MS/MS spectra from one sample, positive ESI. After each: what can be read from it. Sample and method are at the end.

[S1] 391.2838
mz:107.087 int:10; mz:109.101 int:7 (C8H13+); mz:119.087 int:6; mz:121.101 int:8 (C9H13+); mz:133.100 int:10; mz:145.101 int:54 (C11H13+); mz:146.105 int:6; mz:147.116 int:15 (C11H15+); mz:149.132 int:17 (C11H17+); mz:159.118 int:12 (C12H15+); mz:161.133 int:11 (C12H17+); mz:173.131 int:8; mz:185.130 int:6; mz:187.148 int:6 (C14H19+); mz:199.148 int:27 (C15H19+); mz:201.162 int:16; mz:213.163 int:17 (C16H21+); mz:215.180 int:24 (C16H23+); mz:227.179 int:11 (C17H23+); mz:245.152 int:7; mz:309.258 int:100 (C23H33+ (loss of CH6O4)); mz:310.262 int:22; mz:319.241 int:10 (C24H31+ (loss of H8O4)); mz:337.253 int:21 (C24H33O+ (loss of 3 H2O)); mz:338.257 int:5; mz:355.262 int:49 (C24H35O2+ (loss of 2 H2O)); mz:356.265 int:12; mz:373.274 int:8 (C24H37O3+ (loss of H2O))
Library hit: 12-Ketolithocholic acid; C24H38O4; [M+H]+; CC(CCC(=O)O)C1CCC2C3CCC4CC(O)CCC4(C)C3CC(=O)C12C. Belongs to Steroids and steroid derivatives. RT 5.7 min.

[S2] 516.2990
mz:107.087 int:7; mz:126.021 int:100 (C2H8NO3S+); mz:128.017 int:7; mz:145.100 int:10; mz:147.116 int:17 (C11H15+); mz:159.091 int:7; mz:159.116 int:20 (C12H15+); mz:161.133 int:18 (C12H17+); mz:163.114 int:11; mz:173.130 int:12; mz:175.113 int:7; mz:175.149 int:8; mz:189.128 int:8; mz:199.148 int:11 (C15H19+); mz:208.064 int:21 (C7H14NO4S+); mz:211.148 int:7 (C16H19+); mz:213.163 int:13 (C16H21+); mz:227.147 int:8 (C13H23OS+); mz:227.177 int:7; mz:309.256 int:9; mz:319.241 int:17 (C24H31+); mz:337.252 int:46 (C24H33O+); mz:338.258 int:14; mz:355.263 int:26 (C24H35O2+); mz:356.265 int:8; mz:462.267 int:40 (C26H40NO4S+ (loss of 3 H2O)); mz:463.271 int:15; mz:480.277 int:18 (C26H42NO5S+ (loss of 2 H2O))
C26H46NO7S+; most likely C26H45NO7S as [M+H]+. No structure assigned. Likely class: Steroids and steroid derivatives. RT 4.0 min.
Candidates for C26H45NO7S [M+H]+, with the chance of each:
  taurohyocholic acid, CC(CCC(=O)NCCS(=O)(=O)O)C1CCC2C3C(O)C(O)C4CC(O)CCC4(C)C3CCC12C, p=0.30
  CC(CCC(=O)NCCS(=O)(=O)O)C1CCC2C3(O)CCC4CC(O)CCC4(C)C3CC(O)C12C, p=0.05
  CC(CCC(=O)NCCS(=O)(=O)O)C1CCC2C3CC(O)C4CC(O)CCC4(C)C3CC(O)C12C, p=0.03
  not listed, p=0.62

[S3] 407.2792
mz:107.085 int:10 (C8H11+); mz:121.101 int:12 (C9H13+); mz:133.102 int:14 (C10H13+); mz:143.084 int:12; mz:145.100 int:14 (C11H13+); mz:147.116 int:17 (C11H15+); mz:157.101 int:16 (C12H13+); mz:159.118 int:18; mz:183.117 int:12 (C14H15+); mz:197.132 int:20 (C15H17+); mz:199.147 int:30 (C15H19+); mz:211.146 int:13; mz:213.164 int:46 (C16H21+); mz:214.167 int:10; mz:225.166 int:15; mz:227.142 int:15; mz:231.174 int:14 (C16H23O+); mz:243.138 int:51; mz:245.152 int:19; mz:271.170 int:12; mz:307.242 int:54 (C23H31+); mz:308.248 int:15; mz:317.224 int:10; mz:325.254 int:23; mz:335.236 int:32 (C24H31O+ (loss of H8O4)); mz:353.247 int:100 (C24H33O2+ (loss of 3 H2O)); mz:354.252 int:22; mz:371.256 int:33 (C24H35O3+ (loss of 2 H2O))
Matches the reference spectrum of 3-alpha-7-beta-12-keto. Formula C24H38O5, ion [M+H]+, structure CC(CCC(=O)O)C1CCC2C3C(O)CC4CC(O)CCC4(C)C3CC(=O)C12C. Stereochemistry is not determined. Belongs to Lipids and lipid-like molecules > Steroids and steroid derivatives. RT 4.9 min.

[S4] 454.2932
mz:95.086 int:2; mz:155.009 int:8; mz:239.237 int:4; mz:282.279 int:21 (C18H36NO+); mz:283.281 int:3; mz:313.274 int:100 (C19H37O3+); mz:314.278 int:21
Level 3: LPE 16:0 | C21H44NO7P | [M+H]+. RT 6.4 min.

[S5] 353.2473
mz:143.085 int:74 (C11H11+); mz:145.101 int:85 (C11H13+); mz:155.085 int:23 (C12H11+); mz:157.101 int:61 (C12H13+); mz:169.101 int:42 (C13H13+); mz:170.106 int:28; mz:171.117 int:47 (C13H15+); mz:183.117 int:77 (C14H15+); mz:184.123 int:20; mz:185.133 int:48 (C14H17+); mz:196.123 int:32; mz:197.131 int:35; mz:199.151 int:34; mz:209.132 int:62 (C16H17+); mz:211.148 int:21 (C16H19+); mz:223.149 int:24; mz:225.164 int:48 (C17H21+); mz:227.142 int:46 (C16H19O+); mz:235.147 int:100 (C18H19+); mz:245.153 int:63 (C16H21O2+); mz:253.156 int:55; mz:271.169 int:60 (C18H23O2+ (loss of C6H10)); mz:285.185 int:30 (C19H25O2+ (loss of C5H8)); mz:297.184 int:79 (C20H25O2+ (loss of C4H8)); mz:311.199 int:26 (C21H27O2+ (loss of C3H6)); mz:317.226 int:41 (C24H29+ (loss of 2 H2O)); mz:335.237 int:36 (C24H31O+ (loss of H2O)); mz:353.246 int:48 (precursor)
Composition C24H33O2+; not identified further. Likely class: Steroids and steroid derivatives. May be an in-source fragment. RT 4.9 min.

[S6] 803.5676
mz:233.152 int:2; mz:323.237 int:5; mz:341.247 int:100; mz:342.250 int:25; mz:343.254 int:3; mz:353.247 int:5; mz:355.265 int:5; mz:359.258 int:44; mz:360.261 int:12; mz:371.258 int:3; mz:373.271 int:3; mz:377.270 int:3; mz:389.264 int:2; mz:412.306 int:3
Not annotated. RT 4.9 min.

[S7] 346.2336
mz:74.062 int:10; mz:86.097 int:38 (C5H12N+); mz:101.071 int:9 (C4H9N2O+); mz:110.071 int:17 (C5H8N3+); mz:120.080 int:8; mz:126.094 int:3; mz:126.129 int:4; mz:127.087 int:2; mz:129.100 int:3; mz:130.063 int:3; mz:130.085 int:2; mz:132.102 int:16 (C6H14NO2+); mz:142.123 int:24 (C8H16NO+); mz:143.118 int:15 (C7H15N2O+); mz:152.106 int:3; mz:166.099 int:3; mz:169.135 int:5; mz:171.107 int:3; mz:187.144 int:100 (C9H19N2O2+); mz:188.147 int:6; mz:195.087 int:4; mz:211.118 int:4; mz:215.138 int:6 (C10H19N2O3+); mz:233.148 int:12; mz:234.152 int:2; mz:239.111 int:6; mz:245.184 int:5; mz:296.139 int:2
C16H32N3O5+; most likely C16H31N3O5 as [M+H]+. No structure assigned. RT 3.1 min.

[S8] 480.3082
mz:97.102 int:2; mz:109.102 int:3; mz:111.117 int:2; mz:155.008 int:4; mz:173.019 int:2; mz:265.252 int:2; mz:308.293 int:16 (C20H38NO+); mz:309.299 int:5; mz:313.270 int:2; mz:339.289 int:100 (C21H39O3+); mz:340.293 int:29; mz:341.295 int:4
Fragments are those of a lysophosphatidylethanolamine. Mass fits LPE 18:1, C23H46NO7P, as [M+H]+. RT 6.6 min.

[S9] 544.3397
mz:104.107 int:23 (C5H14NO+); mz:165.092 int:5 (C10H13O2+); mz:184.074 int:100 (C5H15NO4P+); mz:185.078 int:10; mz:526.316 int:5; mz:544.339 int:17 (precursor)
lysophosphatidylcholine; LPC 20:4; C28H50NO7P; [M+H]+. RT 6.3 min.

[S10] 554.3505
mz:97.101 int:2; mz:126.021 int:20 (C2H8NO3S+); mz:135.080 int:2; mz:151.075 int:100 (C9H11O2+); mz:152.079 int:10; mz:175.112 int:5 (C12H15O+); mz:177.092 int:4; mz:189.127 int:6 (C13H17O+); mz:191.106 int:21 (C12H15O2+); mz:192.108 int:2; mz:205.122 int:6 (C13H17O2+); mz:279.263 int:2; mz:404.284 int:6 (C21H42NO4S+); mz:411.326 int:4; mz:429.335 int:7 (C28H45O3+)
C30H52NO6S+; most likely C30H51NO6S as [M+H]+. No structure assigned. Likely class: Prenol lipids. RT 6.8 min.
Candidates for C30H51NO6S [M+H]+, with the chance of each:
  Cc1c(O)cc2c(c1C)OC(C)(CCCC(C)CCCC(C)CCCC(C)C(=O)NCCS(=O)(=O)O)CC2 (in silico), p=0.21
  not listed, p=0.79

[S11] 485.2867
mz:95.086 int:3; mz:98.984 int:8; mz:155.009 int:10 (C3H8O5P+); mz:173.022 int:5; mz:239.238 int:3; mz:313.274 int:100 (C19H37O3+); mz:314.277 int:23; mz:315.280 int:4; mz:419.176 int:3; mz:437.187 int:2
Lipid LPG 16:0 (C22H45O9P, [M+H]+), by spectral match. Branching and the place of the chain on the backbone are not determined. Class: lysophosphatidylglycerol. RT 6.6 min.

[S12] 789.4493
mz:120.080 int:28; mz:167.082 int:11 (C8H11N2O2+); mz:171.113 int:18 (C8H15N2O2+); mz:185.092 int:26 (C8H13N2O3+); mz:270.181 int:13 (C13H24N3O3+); mz:280.166 int:30 (C14H22N3O3+); mz:298.177 int:57; mz:299.175 int:8 (C18H23N2O2+); mz:314.149 int:14 (C17H20N3O3+); mz:318.181 int:23 (C17H24N3O3+); mz:332.160 int:12 (C17H22N3O4+); mz:369.251 int:11; mz:397.241 int:28; mz:417.249 int:14; mz:427.233 int:10; mz:445.243 int:8; mz:468.280 int:8; mz:472.276 int:100 (C21H38N5O7+); mz:473.280 int:21; mz:484.255 int:10; mz:544.312 int:12; mz:597.339 int:21; mz:598.339 int:8; mz:615.350 int:25; mz:616.359 int:10 (C33H50N3O8+); mz:619.344 int:35 (C30H47N6O8+); mz:714.424 int:12 (C32H58N8O10+•); mz:789.448 int:31 (precursor)
C38H61N8O10+; most likely C38H60N8O10 as [M+H]+. No structure assigned. Likely class: Polypeptides. RT 3.8 min.

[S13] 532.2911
mz:86.097 int:25 (C5H12N+); mz:120.081 int:25; mz:126.021 int:97 (C2H8NO3S+); mz:132.080 int:14 (C9H10N+); mz:155.083 int:30; mz:159.091 int:71; mz:173.129 int:25; mz:187.108 int:16; mz:187.143 int:15; mz:201.125 int:14; mz:203.084 int:24; mz:208.063 int:61 (C7H14NO4S+); mz:211.146 int:21; mz:215.087 int:14; mz:229.155 int:66; mz:274.117 int:20; mz:293.228 int:28; mz:301.153 int:20; mz:311.236 int:15; mz:335.238 int:100 (C24H31O+); mz:336.237 int:30 (C16H34NO6+); mz:353.247 int:54 (C24H33O2+); mz:354.256 int:16 (C24H34O2+•); mz:460.251 int:45 (C26H38NO4S+ (loss of H8O4)); mz:478.261 int:62 (C26H40NO5S+ (loss of 3 H2O)); mz:479.267 int:21; mz:496.272 int:13 (C26H42NO6S+ (loss of 2 H2O)); mz:514.285 int:17
C26H46NO8S+; most likely C26H45NO8S as [M+H]+. No structure assigned. Likely class: Steroids and steroid derivatives. RT 3.7 min.

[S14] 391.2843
mz:95.086 int:8 (C7H11+); mz:105.070 int:16 (C8H9+); mz:107.085 int:12 (C8H11+); mz:119.086 int:10 (C9H11+); mz:121.101 int:11 (C9H13+); mz:131.085 int:14 (C10H11+); mz:133.101 int:30 (C10H13+); mz:135.117 int:15 (C10H15+); mz:145.101 int:22 (C11H13+); mz:147.117 int:22 (C11H15+); mz:149.132 int:9 (C11H17+); mz:157.101 int:9 (C12H13+); mz:159.117 int:65 (C12H15+); mz:161.133 int:20 (C12H17+); mz:173.132 int:19 (C13H17+); mz:175.148 int:8 (C13H19+); mz:177.127 int:10 (C12H17O+); mz:185.132 int:10 (C14H17+); mz:187.148 int:8 (C14H19+); mz:193.122 int:7 (C12H17O2+); mz:195.138 int:13 (C12H19O2+); mz:199.148 int:19 (C15H19+); mz:213.163 int:15 (C16H21+); mz:319.242 int:8 (C24H31+ (loss of H8O4)); mz:337.254 int:25 (C24H33O+ (loss of 3 H2O)); mz:355.263 int:100 (C24H35O2+ (loss of 2 H2O)); mz:356.266 int:21; mz:373.274 int:17 (C24H37O3+ (loss of H2O))
Composition C24H39O4+; not identified further. Likely class: Steroids and steroid derivatives. RT 4.9 min.

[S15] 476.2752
mz:136.931 int:5; mz:195.003 int:8 (C3H9NaO6P+); mz:313.273 int:44 (C19H37O3+); mz:314.280 int:7; mz:353.267 int:7 (C19H38NaO4+); mz:415.222 int:9 (C19H37NaO6P+ (loss of C2H7NO)); mz:433.231 int:100 (C19H39NaO7P+ (loss of C2H5N)); mz:434.227 int:11; mz:476.276 int:11 (precursor)
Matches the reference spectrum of LPE 16:0: C21H44NO7P, ion [M+Na]+. Class: lysophosphatidylethanolamine. RT 6.4 min.

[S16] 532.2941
mz:126.021 int:33 (C2H8NO3S+); mz:145.101 int:9 (C11H13+); mz:148.004 int:6; mz:159.092 int:13; mz:161.132 int:6 (C12H17+); mz:171.117 int:6 (C13H15+); mz:197.132 int:13 (C15H17+); mz:199.147 int:12; mz:213.161 int:14; mz:224.058 int:13; mz:225.126 int:7; mz:227.179 int:9 (C17H23+); mz:253.195 int:21 (C19H25+); mz:254.201 int:6; mz:281.226 int:6 (C21H29+); mz:301.152 int:11; mz:307.242 int:22 (C23H31+); mz:308.245 int:7; mz:325.252 int:6; mz:335.237 int:24 (C24H31O+); mz:336.241 int:7; mz:350.141 int:7; mz:353.245 int:7; mz:460.251 int:19 (C26H38NO4S+ (loss of H8O4)); mz:461.251 int:8; mz:478.261 int:100 (C26H40NO5S+ (loss of 3 H2O)); mz:479.265 int:31; mz:480.261 int:9 (C22H42NO8S+ (loss of C4H4))
Level 3: related to the [M+H]+ ion of a known compound, CC(CCC(O)C(C)C(=O)NCCS(=O)(=O)O)C1CCC2C3C(O)CC4CC(O)CCC4(C)C3CC(O)C12C, with -C3H6 (-42.0470 Da). Likely C26H45NO8S, observed as [M+H]+. Treat the relationship as a lead only. RT 4.1 min.

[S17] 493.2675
mz:86.097 int:5 (C5H12N+); mz:110.070 int:3; mz:120.081 int:100; mz:121.084 int:8; mz:130.065 int:7 (C9H8N+); mz:132.103 int:8; mz:136.075 int:4; mz:142.088 int:8; mz:159.094 int:4; mz:169.097 int:3; mz:175.086 int:7 (C10H11N2O+); mz:175.119 int:8 (C6H15N4O2+); mz:187.108 int:60 (C8H15N2O3+); mz:187.146 int:5; mz:188.110 int:5; mz:201.125 int:3; mz:215.102 int:14 (C9H15N2O4+); mz:215.140 int:6; mz:217.096 int:5 (C12H13N2O2+); mz:219.149 int:7 (C13H19N2O+); mz:234.122 int:19; mz:235.108 int:6; mz:243.133 int:3; mz:244.092 int:5 (C9H14N3O5+); mz:262.118 int:8 (C13H16N3O3+); mz:271.176 int:3; mz:279.170 int:20 (C15H23N2O3+); mz:280.175 int:5
C24H37N4O7+; most likely C24H36N4O7 as [M+H]+. No structure assigned. Likely class: Polypeptides. RT 3.6 min.
Candidates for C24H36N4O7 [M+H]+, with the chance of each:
  CC(C)CC(NC(=O)C(Cc1ccccc1)NC(=O)C(NC(=O)C(N)CC(=O)O)C(C)C)C(=O)O (in silico), p=0.07
  CCC(C)C(NC(=O)C(Cc1ccccc1)NC(=O)C(NC(=O)C(N)CC(=O)O)C(C)C)C(=O)O (in silico), p=0.03
  not listed, p=0.90

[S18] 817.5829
mz:159.117 int:4 (C12H15+); mz:161.132 int:2; mz:313.216 int:3; mz:319.241 int:2; mz:337.253 int:11 (C24H33O+); mz:338.256 int:3; mz:343.263 int:3; mz:355.263 int:100 (C24H35O2+); mz:356.266 int:27; mz:357.270 int:3; mz:373.274 int:60 (C24H37O3+); mz:374.277 int:17; mz:375.280 int:2; mz:391.284 int:3
Composition C48H81O10+; not identified further. Likely class: Steroids and steroid derivatives. RT 4.8 min.
Candidates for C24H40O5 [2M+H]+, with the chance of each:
  cholic acid, CC(CCC(=O)O)C1CCC2C3C(O)CC4CC(O)CCC4(C)C3CC(O)C12C, p=0.30
  not listed, p=0.70

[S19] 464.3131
mz:95.086 int:2; mz:98.983 int:5; mz:109.101 int:2; mz:142.028 int:2; mz:149.096 int:3; mz:155.010 int:15 (C3H8O5P+); mz:292.299 int:100 (C20H38N+); mz:293.304 int:22; mz:294.305 int:3; mz:310.309 int:24; mz:311.316 int:6; mz:390.274 int:8; mz:446.301 int:5 (C23H45NO5P+ (loss of H2O)); mz:464.314 int:13 (precursor)
C23H47NO6P+; most likely C23H46NO6P as [M+H]+. No structure assigned. Likely class: Glycerophospholipids. RT 6.8 min.
Candidates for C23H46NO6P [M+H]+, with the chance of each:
  CCCCCC=CCC=CCCCCCCCCNCCOP(=O)(O)OCC(O)CO (in silico), p=0.14
  not listed, p=0.86

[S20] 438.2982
mz:84.080 int:2 (C5H10N+); mz:98.984 int:3 (H4O4P+); mz:155.010 int:7 (C3H8O5P+); mz:266.284 int:100 (C18H36N+); mz:267.287 int:20; mz:268.289 int:2; mz:284.295 int:20 (C18H38NO+); mz:285.295 int:4; mz:364.261 int:4 (C18H39NO4P+ (loss of C3H6O2)); mz:420.286 int:4 (C21H43NO5P+ (loss of H2O)); mz:438.299 int:7 (precursor)
[M+H]+ of LPE O-16:1, C21H44NO6P; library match, given at the level the spectrum supports. The chain is known only by its carbons and double bonds. Compound class: ether lysophosphatidylethanolamine. RT 6.6 min.

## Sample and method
Species: Mus musculus
Instrument: impact
Sample: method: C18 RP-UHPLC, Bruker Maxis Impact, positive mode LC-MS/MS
